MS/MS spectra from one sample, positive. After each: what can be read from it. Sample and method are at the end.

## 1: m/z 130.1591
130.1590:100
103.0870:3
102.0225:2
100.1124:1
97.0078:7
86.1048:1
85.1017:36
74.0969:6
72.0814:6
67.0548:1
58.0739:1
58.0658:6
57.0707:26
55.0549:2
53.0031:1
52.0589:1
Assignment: Composition C8H20N+; not identified further. Class: Organonitrogen compounds. (p = 0.97). Eluted at 2 s.
Annotated peaks: 130.1590 C8H20N+ precursor | 85.1017 C6H13+ | 74.0969 C4H12N+ | 72.0814 C4H10N+ | 58.0658 C3H8N+ | 57.0707 C4H9+ | 55.0549 C4H7+

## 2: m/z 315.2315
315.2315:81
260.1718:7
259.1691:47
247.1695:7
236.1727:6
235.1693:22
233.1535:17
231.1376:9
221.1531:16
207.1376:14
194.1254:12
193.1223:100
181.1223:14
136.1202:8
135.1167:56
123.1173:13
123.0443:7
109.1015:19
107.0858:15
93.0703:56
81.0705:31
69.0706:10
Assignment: Ion C21H31O2+, likely [M+H]+ of C21H30O2; structure open. (p = 0.95). Eluted at 2 s.
Annotated peaks: 315.2315 C21H31O2+ precursor | 259.1691 C17H23O2+ | 247.1695 C16H23O2+ | 235.1693 C15H23O2+ | 233.1535 C15H21O2+ | 231.1376 C15H19O2+ | 221.1531 C14H21O2+ | 207.1376 C13H19O2+ | 193.1223 C12H17O2+ | 181.1223 C11H17O2+ | 135.1167 C10H15+ | 123.1173 C9H15+ | 123.0443 C7H7O2+ | 109.1015 C8H13+ | 107.0858 C8H11+ | 93.0703 C7H9+ | 81.0705 C6H9+ | 69.0706 C5H9+
Ranked candidates for C21H30O2 [M+H]+: 0.21 delta9-Tetrahydrocannabinol, CCCCCc1cc(O)c2c(c1)OC(C)(C)C1CCC(C)=CC21 | 0.19 Cannabidiol, C=C(C)C1CCC(C)=CC1c1c(O)cc(CCCCC)cc1O | 0.04 Isotetrahydrocannabinol, C=C(C)C1CCC2(C)CC1c1c(O)cc(CCCCC)cc1O2 | 0.04 C=C(C)C1CCC=C(C)C1c1c(O)cc(CCCCC)cc1O | 0.04 CC=CC1CCC(C)=CC1c1c(O)cc(CCCCC)cc1O | 0.48 not listed

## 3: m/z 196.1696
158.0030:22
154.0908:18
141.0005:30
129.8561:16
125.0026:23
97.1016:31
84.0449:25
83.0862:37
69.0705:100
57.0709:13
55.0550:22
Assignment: Composition C12H22NO+; not identified further. (p = 0.99). Eluted at 1 s.
Annotated peaks: 97.1016 C7H13+ | 84.0449 C4H6NO+ | 83.0862 C6H11+ | 69.0705 C5H9+ | 57.0709 C4H9+ | 55.0550 C4H7+

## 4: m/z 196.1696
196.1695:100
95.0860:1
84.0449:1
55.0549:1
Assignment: Ion C12H22NO+, likely [M+H]+ of C12H21NO; structure open. (p = 0.90). Eluted at 1 s.
Annotated peaks: 196.1695 C12H22NO+ precursor | 95.0860 C7H11+ | 84.0449 C4H6NO+ | 55.0549 C4H7+
Ranked candidates for C12H21NO [M+H]+: 0.15 1,2,7-trimethyl-2,3,4a,5,6,7,8,8a-octahydroquinolin-4-one, CC1CCC2C(=O)CC(C)N(C)C2C1 | 0.85 not listed

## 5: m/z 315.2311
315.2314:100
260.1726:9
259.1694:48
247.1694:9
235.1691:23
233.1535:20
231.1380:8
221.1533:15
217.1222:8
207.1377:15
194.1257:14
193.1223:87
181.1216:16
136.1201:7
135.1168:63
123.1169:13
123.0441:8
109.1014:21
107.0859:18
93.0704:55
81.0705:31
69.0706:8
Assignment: Ion C21H31O2+, likely [M+H]+ of C21H30O2; structure open. (p = 0.95). Eluted at 1 s.
Annotated peaks: 315.2314 C21H31O2+ precursor | 259.1694 C17H23O2+ | 247.1694 C16H23O2+ | 235.1691 C15H23O2+ | 233.1535 C15H21O2+ | 231.1380 C15H19O2+ | 221.1533 C14H21O2+ | 217.1222 C14H17O2+ | 207.1377 C13H19O2+ | 193.1223 C12H17O2+ | 181.1216 C11H17O2+ | 135.1168 C10H15+ | 123.1169 C9H15+ | 123.0441 C7H7O2+ | 109.1014 C8H13+ | 107.0859 C8H11+ | 93.0704 C7H9+ | 81.0705 C6H9+ | 69.0706 C5H9+
Ranked candidates for C21H30O2 [M+H]+: 0.21 delta9-Tetrahydrocannabinol, CCCCCc1cc(O)c2c(c1)OC(C)(C)C1CCC(C)=CC21 | 0.19 Cannabidiol, C=C(C)C1CCC(C)=CC1c1c(O)cc(CCCCC)cc1O | 0.04 Isotetrahydrocannabinol, C=C(C)C1CCC2(C)CC1c1c(O)cc(CCCCC)cc1O2 | 0.04 C=C(C)C1CCC=C(C)C1c1c(O)cc(CCCCC)cc1O | 0.04 CC=CC1CCC(C)=CC1c1c(O)cc(CCCCC)cc1O | 0.48 not listed

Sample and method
Study organism: Water
Material: river water passive sampler extract
Method: in-house method, reversed-phase LC-HRMS
Tags: Network
